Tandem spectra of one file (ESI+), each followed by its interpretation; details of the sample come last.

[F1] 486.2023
strong (>30%): 486.204 [C28H28N3O5+ precursor] 454.177 [C27H24N3O4+ loss of CH4O] 394.156 [C25H20N3O2+ loss of C3H8O3] 278.129 [C17H16N3O+] 200.082 [C11H10N3O+]
medium (5-30%): 422.151 [C26H20N3O3+ loss of C2H8O2] 314.278 288.114 [C18H14N3O+] 261.102 [C17H13N2O+] 173.072 [C10H9N2O+] 132.045 [C8H6NO+] 107.050 [C7H7O+] 91.055 [C7H7+] 75.045 [C3H7O2+]
Call: Ion C28H28N3O5+, likely [M+H]+ of C28H27N3O5; structure open. Likely class: Benzene and substituted derivatives. Estimated probability 0.95. RT 2.8 min.

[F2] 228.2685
strong (>30%): 228.269 [C15H34N+ precursor]
medium (5-30%): 95.086 60.082 57.071 [C4H9+]
weak (<5%): 193.160 175.148 163.965 118.968 109.102 83.086 [C6H11+] 81.071 71.086 [C5H11+] 67.055 55.055 [C4H7+]
Call: The ion is C15H34N+. Estimated probability 0.98. RT 2.8 min.

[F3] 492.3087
strong (>30%): 492.310 [C24H47NO7P+ precursor] 184.074 [C5H15NO4P+] 104.108 [C5H14NO+] 86.097 [C5H12N+]
medium (5-30%): 474.299 [C24H45NO6P+ loss of H2O] 125.000 [C2H6O4P+] 71.074 60.082 [C3H10N+]
weak (<5%): 98.985 81.071 67.055
Call: LPC 16:2, C24H46NO7P, [M+H]+; lysophosphatidylcholine by its class-specific fragments. The chain is known only by its carbons and double bonds. RT 2.8 min.

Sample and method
Organism or sample type: Mus musculus
Acquired on: Q Exactive Plus
Sample: extract: methanol-water then dichloromethane-methanol; treatment: influenza A virus infection; material: lung tissue; health: influenza; method: C8 reverse phase, positive polarity, ddMS2, Q Exactive Plus; latitude and longitude as deposited: 35.19 N, 97.44 W
Title: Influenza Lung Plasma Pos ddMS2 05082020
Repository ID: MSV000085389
